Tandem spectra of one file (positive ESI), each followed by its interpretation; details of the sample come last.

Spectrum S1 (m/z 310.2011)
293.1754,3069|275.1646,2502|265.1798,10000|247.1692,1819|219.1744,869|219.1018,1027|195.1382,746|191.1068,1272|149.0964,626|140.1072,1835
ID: Ion formula C17H28NO4+; adduct and structure open. (p = 1.00). RT 587 s.
Peaks: 149.0964 C10H13O+; 191.1068 C12H15O2+; 195.1382 C12H19O2+; 219.1744 C15H23O+ (loss of C2H5NO3); 247.1692 C16H23O2+ (loss of CH5NO2); 265.1798 C16H25O3+ (loss of CH3NO); 275.1646 C17H23O3+ (loss of H2O + NH3); 293.1754 C17H25O4+ (loss of NH3)

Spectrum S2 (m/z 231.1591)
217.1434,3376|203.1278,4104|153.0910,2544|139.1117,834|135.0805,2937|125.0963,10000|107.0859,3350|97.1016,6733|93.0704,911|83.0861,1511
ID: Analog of Azelaic acid (O=C(O)CCCCCCCC(=O)O); mass difference +42.0470, +C3H6. (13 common, 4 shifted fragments) That gives C12H22O4 ([M+H]+). The link is tentative. RT 587 s.
Peaks: 83.0861 C6H11+; 93.0704 C7H9+; 97.1016 C7H13+; 107.0859 C8H11+; 125.0963 C8H13O+; 135.0805 C9H11O+ (loss of C3H12O3); 153.0910 C9H13O2+ (loss of C3H10O2)

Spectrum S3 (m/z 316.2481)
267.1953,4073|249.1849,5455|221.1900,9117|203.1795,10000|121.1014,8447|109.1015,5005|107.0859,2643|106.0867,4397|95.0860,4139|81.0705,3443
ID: Ion formula C17H34NO4+; adduct and structure open. (p = 1.00). RT 589 s.
Peaks: 81.0705 C6H9+; 95.0860 C7H11+; 107.0859 C8H11+; 109.1015 C8H13+; 121.1014 C9H13+; 203.1795 C15H23+; 221.1900 C15H25O+ (loss of C2H9NO3); 249.1849 C16H25O2+ (loss of CH9NO2); 267.1953 C16H27O3+ (loss of CH7NO)

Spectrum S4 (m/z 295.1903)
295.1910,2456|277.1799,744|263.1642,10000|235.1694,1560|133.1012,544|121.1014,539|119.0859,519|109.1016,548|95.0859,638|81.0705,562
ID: Ion formula C17H27O4+; adduct and structure open. (p = 1.00). RT 591 s.
Peaks: 81.0705 C6H9+; 95.0859 C7H11+; 109.1016 C8H13+; 119.0859 C9H11+; 121.1014 C9H13+; 133.1012 C10H13+; 235.1694 C15H23O2+ (loss of C2H4O2); 263.1642 C16H23O3+ (loss of CH4O); 277.1799 C17H25O3+ (loss of H2O); 295.1910 C17H27O4+ precursor

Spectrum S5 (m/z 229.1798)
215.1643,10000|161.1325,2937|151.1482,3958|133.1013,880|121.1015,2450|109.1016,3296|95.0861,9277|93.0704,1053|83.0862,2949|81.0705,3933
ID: Ion C13H25O3+, likely [M+H]+ of C13H24O3; structure open. Likely class: Fatty Acyls. (p = 0.99). RT 592 s.
Peaks: 81.0705 C6H9+; 83.0862 C6H11+; 93.0704 C7H9+; 95.0861 C7H11+; 109.1016 C8H13+; 121.1015 C9H13+; 133.1013 C10H13+ (loss of C3H12O3); 151.1482 C11H19+ (loss of C2H6O3); 161.1325 C12H17+ (loss of CH8O3); 215.1643 C12H23O3+ (loss of CH2)

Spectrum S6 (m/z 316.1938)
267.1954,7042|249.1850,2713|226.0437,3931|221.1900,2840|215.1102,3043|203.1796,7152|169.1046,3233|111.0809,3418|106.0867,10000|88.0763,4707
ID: C16H30NO3S+ fits the precursor and fragments; [M+H]+ of C16H29NO3S. Structure not assigned. RT 594 s.
Peaks: 88.0763 C4H10NO+; 106.0867 C4H12NO2+; 111.0809 C7H11O+; 169.1046 C10H17S+; 203.1796 C15H23+; 215.1102 C11H19O2S+; 221.1900 C15H25O+ (loss of CH5NO2S); 249.1850 C16H25O2+ (loss of H5NOS); 267.1954 C16H27O3+ (loss of H3NS)

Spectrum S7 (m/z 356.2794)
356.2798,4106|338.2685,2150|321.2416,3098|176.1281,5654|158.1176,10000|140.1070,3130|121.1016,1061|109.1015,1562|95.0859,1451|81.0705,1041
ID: Ion formula C20H38NO4+; adduct and structure open. (p = 1.00). RT 597 s.
Peaks: 81.0705 C6H9+; 95.0859 C7H11+; 109.1015 C8H13+; 121.1016 C9H13+; 140.1070 C8H14NO+; 158.1176 C8H16NO2+; 176.1281 C8H18NO3+; 356.2798 C20H38NO4+ precursor

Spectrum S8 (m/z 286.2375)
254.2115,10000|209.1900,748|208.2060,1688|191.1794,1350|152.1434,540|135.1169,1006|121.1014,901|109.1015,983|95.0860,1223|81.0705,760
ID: Ion formula C16H32NO3+; adduct and structure open. (p = 1.00). RT 598 s.
Peaks: 81.0705 C6H9+; 95.0860 C7H11+; 109.1015 C8H13+; 121.1014 C9H13+; 135.1169 C10H15+; 152.1434 C10H18N+; 191.1794 C14H23+ (loss of C2H9NO3); 208.2060 C14H26N+ (loss of C2H6O3); 209.1900 C14H25O+ (loss of C2H7NO2); 254.2115 C15H28NO2+ (loss of CH4O)

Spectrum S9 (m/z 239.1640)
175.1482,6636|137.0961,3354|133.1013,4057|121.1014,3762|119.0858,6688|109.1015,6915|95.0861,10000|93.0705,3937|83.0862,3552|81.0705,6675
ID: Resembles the [M+H-H2O]+ spectrum of Brassylic acid (O=C(O)CCCCCCCCCCCC(=O)O, m/z 227.1642); the precursor differs by +C. (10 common, 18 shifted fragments) That gives C14H23O3+. The link is tentative. RT 598 s.
Peaks: 81.0705 C6H9+; 83.0862 C6H11+; 93.0705 C7H9+; 95.0861 C7H11+; 109.1015 C8H13+; 119.0858 C9H11+; 121.1014 C9H13+; 133.1013 C10H13+; 137.0961 C9H13O+; 175.1482 C13H19+ (loss of CH2O2 + H2O)

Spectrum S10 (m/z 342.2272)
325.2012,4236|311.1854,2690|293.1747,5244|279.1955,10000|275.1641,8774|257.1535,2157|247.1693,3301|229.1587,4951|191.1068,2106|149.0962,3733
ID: Ion formula C18H32NO5+; adduct and structure open. (p = 1.00). RT 599 s.
Peaks: 149.0962 C10H13O+; 229.1587 C16H21O+; 247.1693 C16H23O2+ (loss of C2H9NO3); 257.1535 C17H21O2+ (loss of CH11NO3); 275.1641 C17H23O3+ (loss of CH9NO2); 279.1955 C17H27O3+ (loss of CH5NO2); 293.1747 C17H25O4+ (loss of CH7NO); 311.1854 C17H27O5+ (loss of CH5N); 325.2012 C18H29O5+ (loss of NH3)

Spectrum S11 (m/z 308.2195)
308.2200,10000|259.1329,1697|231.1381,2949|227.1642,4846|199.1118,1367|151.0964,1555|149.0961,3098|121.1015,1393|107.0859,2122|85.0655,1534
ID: Ion C16H31NNaO3+, likely [M+Na]+ of C16H31NO3; structure open. Another ion of the same compound would help confirm this. (p = 0.92). RT 599 s.
Peaks: 85.0655 C5H9O+; 107.0859 C8H11+; 121.1015 C9H13+; 149.0961 C10H13O+; 227.1642 C13H23O3+ (loss of C3H8NNa); 308.2200 C16H31NNaO3+ precursor

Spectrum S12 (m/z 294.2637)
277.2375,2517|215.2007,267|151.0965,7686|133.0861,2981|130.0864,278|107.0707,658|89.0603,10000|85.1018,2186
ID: Ion C15H36NO4+, likely [M+NH4]+ of C15H32O4; structure open. Likely class: Organooxygen compounds. (p = 0.99). RT 601 s.
Peaks: 85.1018 C6H13+; 107.0707 C4H11O3+; 151.0965 C6H15O4+; 277.2375 C15H33O4+ (loss of NH3)
Possible structures for C15H32O4 [M+NH4]+ (probability): 2-[2-(2-nonoxyethoxy)ethoxy]ethanol, CCCCCCCCCOCCOCCOCCO 0.45; 2-[2-[2-(7-methyloctoxy)ethoxy]ethoxy]ethanol, CC(C)CCCCCCOCCOCCOCCO 0.04; other 0.51

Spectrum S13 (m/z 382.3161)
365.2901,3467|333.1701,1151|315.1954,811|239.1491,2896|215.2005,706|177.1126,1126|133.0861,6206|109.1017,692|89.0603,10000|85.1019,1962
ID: Ion C19H44NO6+, likely [M+NH4]+ of C19H40O6; structure open. Likely class: Organooxygen compounds. (p = 0.95). RT 601 s.
Peaks: 85.1019 C6H13+; 89.0603 C4H9O2+; 109.1017 C8H13+; 133.0861 C6H13O3+; 177.1126 C8H17O4+; 239.1491 C10H23O6+; 365.2901 C19H41O6+ (loss of NH3)
Possible structures for C19H40O6 [M+NH4]+ (probability): 3,6,9,12,15-Pentaoxatetracosan-1-ol, CCCCCCCCCOCCOCCOCCOCCOCCO 0.30; CC(C)CCCCCCOCCOCCOCCOCCOCCO 0.05; CCCCCC(C)CCOCCOCCOCCOCCOCCO 0.03; other 0.62

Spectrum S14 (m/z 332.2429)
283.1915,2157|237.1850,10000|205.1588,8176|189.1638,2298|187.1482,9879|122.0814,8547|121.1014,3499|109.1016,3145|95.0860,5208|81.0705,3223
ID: Ion formula C17H34NO5+; adduct and structure open. (p = 1.00). RT 602 s.
Peaks: 81.0705 C6H9+; 95.0860 C7H11+; 109.1016 C8H13+; 121.1014 C9H13+; 187.1482 C14H19+; 189.1638 C14H21+; 205.1588 C14H21O+; 237.1850 C15H25O2+ (loss of C2H9NO3); 283.1915 C16H27O4+ (loss of CH7NO)

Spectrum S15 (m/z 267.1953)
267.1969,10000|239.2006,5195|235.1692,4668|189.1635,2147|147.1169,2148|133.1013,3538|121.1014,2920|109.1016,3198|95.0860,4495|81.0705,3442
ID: Ion formula C16H27O3+; adduct and structure open. (p = 1.00). RT 604 s.
Peaks: 81.0705 C6H9+; 95.0860 C7H11+; 109.1016 C8H13+; 121.1014 C9H13+; 133.1013 C10H13+; 147.1169 C11H15+; 189.1635 C14H21+ (loss of C2H6O3); 235.1692 C15H23O2+ (loss of CH4O); 239.2006 C15H27O2+ (loss of CO); 267.1969 C16H27O3+ precursor

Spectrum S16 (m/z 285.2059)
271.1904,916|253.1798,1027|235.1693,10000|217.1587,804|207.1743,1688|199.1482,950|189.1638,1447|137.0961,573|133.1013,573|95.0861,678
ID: Ion C16H29O4+, likely [M+H]+ of C16H28O4; structure open. (p = 0.86). RT 604 s.
Peaks: 95.0861 C7H11+; 133.1013 C10H13+; 137.0961 C9H13O+; 189.1638 C14H21+ (loss of C2H8O4); 199.1482 C15H19+ (loss of CH10O4); 207.1743 C14H23O+ (loss of C2H6O3); 217.1587 C15H21O+ (loss of CH8O3); 235.1693 C15H23O2+ (loss of CH6O2); 253.1798 C15H25O3+ (loss of CH4O); 271.1904 C15H27O4+ (loss of CH2)

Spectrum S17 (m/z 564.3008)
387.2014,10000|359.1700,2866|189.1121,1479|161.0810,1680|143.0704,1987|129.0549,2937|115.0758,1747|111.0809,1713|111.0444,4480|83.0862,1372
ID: Ion C26H46NO12+, likely [M+NH4]+ of C26H42O12; structure open. Likely class: Glycerolipids. (p = 0.99). RT 605 s.
Peaks: 83.0862 C6H11+; 111.0444 C6H7O2+; 111.0809 C7H11O+; 115.0758 C6H11O2+; 129.0549 C6H9O3+; 143.0704 C7H11O3+; 161.0810 C7H13O4+; 189.1121 C9H17O4+; 359.1700 C17H27O8+; 387.2014 C19H31O8+

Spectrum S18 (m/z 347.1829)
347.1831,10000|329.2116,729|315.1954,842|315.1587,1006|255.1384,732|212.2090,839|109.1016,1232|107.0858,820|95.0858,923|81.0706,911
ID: Ion formula C18H28NaO5+; adduct and structure open. Another ion of the same compound would help confirm this. (p = 0.91). RT 606 s.
Peaks: 81.0706 C6H9+; 95.0858 C7H11+; 107.0858 C8H11+; 109.1016 C8H13+; 255.1384 C17H19O2+ (loss of CH9NaO3); 347.1831 C18H28NaO5+ precursor

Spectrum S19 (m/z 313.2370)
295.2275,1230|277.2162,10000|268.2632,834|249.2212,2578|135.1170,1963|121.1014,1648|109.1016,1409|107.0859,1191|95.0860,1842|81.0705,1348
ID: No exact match. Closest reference: FA 18:2;O3 ([M+H-H2O]+ 311.2217), shifted by +2.0157 (+H2). 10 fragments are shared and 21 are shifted. Ion formula C18H33O4+. The formula is firmer than the structure. RT 607 s.
Peaks: 81.0705 C6H9+; 95.0860 C7H11+; 107.0859 C8H11+; 109.1016 C8H13+; 121.1014 C9H13+; 135.1170 C10H15+; 277.2162 C18H29O2+ (loss of 2 H2O); 295.2275 C18H31O3+ (loss of H2O)

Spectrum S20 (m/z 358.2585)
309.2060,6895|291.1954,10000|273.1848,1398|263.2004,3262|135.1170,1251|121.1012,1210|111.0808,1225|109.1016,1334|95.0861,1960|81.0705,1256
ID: Ion C19H36NO5+, likely [M+NH4]+ of C19H32O5; structure open. (p = 0.92). RT 607 s.
Peaks: 81.0705 C6H9+; 95.0861 C7H11+; 109.1016 C8H13+; 111.0808 C7H11O+; 121.1012 C9H13+; 135.1170 C10H15+; 263.2004 C17H27O2+ (loss of C2H9NO3); 273.1848 C18H25O2+ (loss of CH11NO3); 291.1954 C18H27O3+ (loss of CH9NO2); 309.2060 C18H29O4+ (loss of CH7NO)

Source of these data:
Acquired on: Q Exactive
Preparation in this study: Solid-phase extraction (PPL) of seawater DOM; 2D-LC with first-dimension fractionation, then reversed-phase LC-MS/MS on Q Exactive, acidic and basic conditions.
This injection: method: acidic mobile phase; run type: pooled QC
Data set: 2D-DOM I
